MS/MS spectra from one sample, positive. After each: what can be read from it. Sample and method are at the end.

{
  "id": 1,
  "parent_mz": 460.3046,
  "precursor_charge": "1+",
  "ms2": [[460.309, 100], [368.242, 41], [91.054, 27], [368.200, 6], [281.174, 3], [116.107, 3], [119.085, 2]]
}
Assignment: Unknown. RT 239 s.

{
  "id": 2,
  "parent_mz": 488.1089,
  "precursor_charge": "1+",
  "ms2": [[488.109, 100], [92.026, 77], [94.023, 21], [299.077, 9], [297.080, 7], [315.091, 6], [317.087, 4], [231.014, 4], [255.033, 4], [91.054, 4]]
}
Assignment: No confident match or formula. RT 240 s.

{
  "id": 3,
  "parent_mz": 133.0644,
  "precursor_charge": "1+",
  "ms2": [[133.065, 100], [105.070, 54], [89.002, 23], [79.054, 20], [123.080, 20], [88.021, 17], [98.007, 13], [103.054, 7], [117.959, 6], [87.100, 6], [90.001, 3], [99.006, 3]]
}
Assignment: Assigned ions: 105.070 C8H9+, 103.054 C8H7+, 79.054 C6H7+. The ion is C9H9O+. Class: Benzene and substituted derivatives. (p = 1.00). RT 245 s.

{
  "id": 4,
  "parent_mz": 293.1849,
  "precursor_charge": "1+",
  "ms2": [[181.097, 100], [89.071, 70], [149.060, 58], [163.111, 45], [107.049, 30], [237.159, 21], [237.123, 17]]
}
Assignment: Peaks explained: 237.159 C13H21N2O2+, 181.097 C9H13N2O2+, 163.111 C11H15O+, 149.060 C9H9O2+, 107.049 C7H7O+, 89.071 C3H9N2O+. Ion C16H25N2O3+, likely [M+H]+ of C16H24N2O3; structure open. Class: Benzene and substituted derivatives. (p = 0.94). RT 253 s.
Candidates for C16H24N2O3 [M+H]+, with the chance of each: CCC(=O)NNC(=O)CCc1ccc(O)c(C(C)(C)C)c1 (in silico) 0.19; something else 0.81

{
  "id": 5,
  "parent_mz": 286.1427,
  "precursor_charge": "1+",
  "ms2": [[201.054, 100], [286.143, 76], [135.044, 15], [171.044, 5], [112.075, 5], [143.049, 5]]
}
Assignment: The precursor loses C5H11N (piperidine) to 201.054. Level 2: Piperine | C17H19NO3 | [M+H]+ | O=C(C=CC=Cc1ccc2c(c1)OCO2)N1CCCCC1. (Alkaloids and derivatives). RT 257 s.

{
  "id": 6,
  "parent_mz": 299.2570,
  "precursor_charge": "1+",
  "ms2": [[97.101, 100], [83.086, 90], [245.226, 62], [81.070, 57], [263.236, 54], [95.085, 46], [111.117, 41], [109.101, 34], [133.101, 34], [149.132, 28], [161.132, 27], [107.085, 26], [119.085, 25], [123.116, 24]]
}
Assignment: Main product ions: 263.236 C18H31O+, 245.226 C18H29+, 97.101 C7H13+, 95.085 C7H11+, 83.086 C6H11+, 81.070 C6H9+. The ion is C18H35O3+. (p = 1.00). RT 259 s.

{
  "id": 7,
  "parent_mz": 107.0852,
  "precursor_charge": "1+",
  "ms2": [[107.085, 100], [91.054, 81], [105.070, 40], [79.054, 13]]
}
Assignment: Main product ions: 91.054 C7H7+, 79.054 C6H7+. The ion is C8H11+. (p = 1.00). RT 268 s.

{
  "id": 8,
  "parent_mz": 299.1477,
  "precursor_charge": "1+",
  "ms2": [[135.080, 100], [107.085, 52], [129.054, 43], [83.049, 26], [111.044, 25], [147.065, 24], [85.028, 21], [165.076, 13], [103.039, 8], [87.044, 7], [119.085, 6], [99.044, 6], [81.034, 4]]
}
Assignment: Assigned ions: 135.080 C9H11O+, 129.054 C6H9O3+, 107.085 C8H11+. Ion C15H23O6+, likely [M+H]+ of C15H22O6; structure open. (p = 0.98). RT 269 s.
Candidates for C15H22O6 [M+H]+, with the chance of each: Cc1ccc(C2OCC(O)C(C(O)C(O)CO)O2)cc1C 0.11; Cc1ccc(C2OC(CO)C(O)C(C(O)CO)O2)cc1C 0.08; Cc1ccc(C2OCC(O)C(C(O)C(O)CO)O2)c(C)c1 0.06; something else 0.75

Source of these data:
Organism: Homo sapiens
Instrument: Q Exactive
Sample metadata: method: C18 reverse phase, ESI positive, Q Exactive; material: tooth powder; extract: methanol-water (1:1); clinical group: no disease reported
Project: phase2 1000 teeth
Accession: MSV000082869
